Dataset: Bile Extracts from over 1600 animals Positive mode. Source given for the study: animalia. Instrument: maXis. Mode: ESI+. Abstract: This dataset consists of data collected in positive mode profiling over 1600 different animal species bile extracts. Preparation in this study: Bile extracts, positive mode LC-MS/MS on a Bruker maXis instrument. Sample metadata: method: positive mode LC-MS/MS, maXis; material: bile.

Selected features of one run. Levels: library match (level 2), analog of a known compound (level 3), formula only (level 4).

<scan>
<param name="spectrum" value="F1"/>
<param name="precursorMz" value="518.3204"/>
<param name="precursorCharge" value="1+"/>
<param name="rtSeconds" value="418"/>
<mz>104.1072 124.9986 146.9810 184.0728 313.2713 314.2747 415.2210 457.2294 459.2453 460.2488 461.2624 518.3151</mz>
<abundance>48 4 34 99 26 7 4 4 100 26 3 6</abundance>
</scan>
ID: Fragment formulas: 459.2453 C21H41NaO7P+, 313.2713 C19H37O3+, 146.9810 C2H5NaO4P+, 104.1072 C5H14NO+. Composition C24H50NNaO7P+; not identified further. Likely class: Glycerophospholipids.

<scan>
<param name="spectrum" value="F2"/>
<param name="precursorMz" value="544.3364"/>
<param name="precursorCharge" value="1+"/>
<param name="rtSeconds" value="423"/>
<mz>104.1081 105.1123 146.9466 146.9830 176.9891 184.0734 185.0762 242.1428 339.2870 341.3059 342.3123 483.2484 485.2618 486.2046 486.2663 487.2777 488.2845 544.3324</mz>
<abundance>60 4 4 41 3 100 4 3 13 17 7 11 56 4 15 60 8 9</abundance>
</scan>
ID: Composition C26H52NNaO7P+; not identified further. Likely class: Glycerophospholipids.

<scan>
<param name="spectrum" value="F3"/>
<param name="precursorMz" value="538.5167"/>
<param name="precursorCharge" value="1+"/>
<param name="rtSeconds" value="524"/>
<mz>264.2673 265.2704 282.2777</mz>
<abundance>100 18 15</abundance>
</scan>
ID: Main product ions: 282.2777 C18H36NO+, 264.2673 C18H34N+. Cer 18:1;O2/16:0, C34H67NO3, [M+H]+; ceramide by its class-specific fragments. Double-bond positions are not determined.

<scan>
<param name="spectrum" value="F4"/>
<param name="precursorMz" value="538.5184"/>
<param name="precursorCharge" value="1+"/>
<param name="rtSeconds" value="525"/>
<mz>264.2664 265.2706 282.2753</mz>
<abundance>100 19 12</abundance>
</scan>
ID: Cer 18:1;O2/16:0, C34H67NO3, [M+H]+ (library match). Double-bond positions are not determined. (ceramide)

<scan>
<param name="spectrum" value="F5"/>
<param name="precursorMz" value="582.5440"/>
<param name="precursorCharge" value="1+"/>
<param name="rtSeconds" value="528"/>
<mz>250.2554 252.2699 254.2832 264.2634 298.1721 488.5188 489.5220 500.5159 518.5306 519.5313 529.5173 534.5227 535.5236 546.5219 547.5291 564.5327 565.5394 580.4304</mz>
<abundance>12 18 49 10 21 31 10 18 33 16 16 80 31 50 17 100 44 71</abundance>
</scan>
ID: Likely formula C36H71NO4 ([M+H]+, ion C36H72NO4+). Likely class: Sphingolipids.

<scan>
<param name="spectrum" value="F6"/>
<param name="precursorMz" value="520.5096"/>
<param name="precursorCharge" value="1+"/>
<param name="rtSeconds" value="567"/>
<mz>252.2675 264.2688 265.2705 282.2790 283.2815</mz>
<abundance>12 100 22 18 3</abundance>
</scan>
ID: Head-group and chain ions give ceramide: Cer 18:1;O2/16:0, C34H67NO3, [M+H-H2O]+. Double-bond positions are not determined.

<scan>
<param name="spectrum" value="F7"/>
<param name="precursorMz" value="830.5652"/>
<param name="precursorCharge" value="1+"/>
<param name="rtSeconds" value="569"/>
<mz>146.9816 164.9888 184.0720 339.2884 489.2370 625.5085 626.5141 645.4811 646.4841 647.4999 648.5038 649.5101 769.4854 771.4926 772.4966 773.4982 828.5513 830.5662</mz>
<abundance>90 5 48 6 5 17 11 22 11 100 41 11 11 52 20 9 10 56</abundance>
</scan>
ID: Lipid PC 38:5 (C46H82NO8P, [M+Na]+); chains and positions are not fixed.

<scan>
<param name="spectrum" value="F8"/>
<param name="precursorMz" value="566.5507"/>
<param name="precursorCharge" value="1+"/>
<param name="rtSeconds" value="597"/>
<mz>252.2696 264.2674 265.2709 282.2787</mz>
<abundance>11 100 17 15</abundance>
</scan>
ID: Lipid: Cer 18:1;O2/18:0 (C36H71NO3, [M+H]+). Double-bond positions are not determined.

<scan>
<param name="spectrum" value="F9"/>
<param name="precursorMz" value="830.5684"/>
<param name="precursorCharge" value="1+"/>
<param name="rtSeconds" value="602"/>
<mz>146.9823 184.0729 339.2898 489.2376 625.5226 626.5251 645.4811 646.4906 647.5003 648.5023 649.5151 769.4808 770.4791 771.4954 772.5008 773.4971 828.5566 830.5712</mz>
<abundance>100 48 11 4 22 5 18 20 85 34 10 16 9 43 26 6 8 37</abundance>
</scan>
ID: Peaks explained: 771.4954 C43H73NaO8P+, 625.5226 C41H69O4+, 146.9823 C2H5NaO4P+. Lipid PC 38:5 (C46H82NO8P, [M+Na]+); chains and positions are not fixed.

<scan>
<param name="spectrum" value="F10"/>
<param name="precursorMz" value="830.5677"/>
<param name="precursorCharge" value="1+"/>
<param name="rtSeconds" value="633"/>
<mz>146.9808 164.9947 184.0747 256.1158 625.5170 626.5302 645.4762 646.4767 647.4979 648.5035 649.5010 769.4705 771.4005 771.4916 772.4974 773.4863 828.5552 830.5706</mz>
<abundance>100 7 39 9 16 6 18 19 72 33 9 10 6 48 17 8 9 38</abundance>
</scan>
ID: Lipid PC 38:5 (C46H82NO8P, [M+Na]+); chains and positions are not fixed.

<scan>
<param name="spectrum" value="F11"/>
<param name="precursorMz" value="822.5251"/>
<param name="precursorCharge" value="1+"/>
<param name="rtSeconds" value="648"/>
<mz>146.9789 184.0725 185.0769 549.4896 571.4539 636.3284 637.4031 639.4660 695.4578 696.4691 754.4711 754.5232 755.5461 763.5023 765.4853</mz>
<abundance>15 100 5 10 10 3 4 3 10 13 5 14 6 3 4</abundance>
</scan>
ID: Likely formula C45H76NO10P ([M+H]+, ion C45H77NO10P+). Likely class: Glycerophospholipids.

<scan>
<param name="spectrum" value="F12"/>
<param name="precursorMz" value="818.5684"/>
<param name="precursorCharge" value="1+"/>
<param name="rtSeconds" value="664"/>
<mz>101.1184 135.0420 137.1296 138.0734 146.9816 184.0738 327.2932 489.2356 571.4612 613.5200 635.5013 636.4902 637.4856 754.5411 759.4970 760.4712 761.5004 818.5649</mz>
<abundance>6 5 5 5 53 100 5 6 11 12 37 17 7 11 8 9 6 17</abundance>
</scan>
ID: Composition C45H82NNaO8P+; not identified further. Likely class: Glycerophospholipids.

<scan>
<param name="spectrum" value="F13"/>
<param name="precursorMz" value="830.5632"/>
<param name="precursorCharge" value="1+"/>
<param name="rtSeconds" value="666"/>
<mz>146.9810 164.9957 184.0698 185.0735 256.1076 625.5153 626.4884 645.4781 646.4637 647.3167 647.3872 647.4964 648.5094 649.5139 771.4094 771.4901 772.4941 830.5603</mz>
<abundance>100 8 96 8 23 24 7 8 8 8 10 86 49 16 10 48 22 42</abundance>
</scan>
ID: Composition C46H82NNaO8P+; not identified further. Likely class: Glycerophospholipids.

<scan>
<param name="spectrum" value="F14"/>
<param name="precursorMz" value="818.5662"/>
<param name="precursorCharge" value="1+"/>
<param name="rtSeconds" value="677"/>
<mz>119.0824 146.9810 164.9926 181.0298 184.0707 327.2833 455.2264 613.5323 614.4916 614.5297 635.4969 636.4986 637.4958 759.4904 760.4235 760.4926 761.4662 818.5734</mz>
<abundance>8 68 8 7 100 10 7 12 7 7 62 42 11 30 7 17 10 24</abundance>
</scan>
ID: Fragments: 760.4926 C41H72NNaO8P+, 759.4904 C42H73NaO8P+, 146.9810 C2H5NaO4P+. Composition C45H82NNaO8P+; not identified further. Likely class: Glycerophospholipids.

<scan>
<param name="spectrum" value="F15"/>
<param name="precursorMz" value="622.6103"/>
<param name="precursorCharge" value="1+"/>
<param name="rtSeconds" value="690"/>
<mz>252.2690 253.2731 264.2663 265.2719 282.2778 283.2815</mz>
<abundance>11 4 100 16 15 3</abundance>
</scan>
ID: Main product ions: 282.2778 C18H36NO+, 264.2663 C18H34N+, 252.2690 C17H34N+. Head-group and chain ions give ceramide: Cer 18:1;O2/22:0, C40H79NO3, [M+H]+.

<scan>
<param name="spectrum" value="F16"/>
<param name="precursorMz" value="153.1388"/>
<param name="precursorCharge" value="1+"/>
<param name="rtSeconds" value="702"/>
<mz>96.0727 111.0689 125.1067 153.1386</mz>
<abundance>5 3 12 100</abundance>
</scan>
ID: Composition C9H17N2+; not identified further.
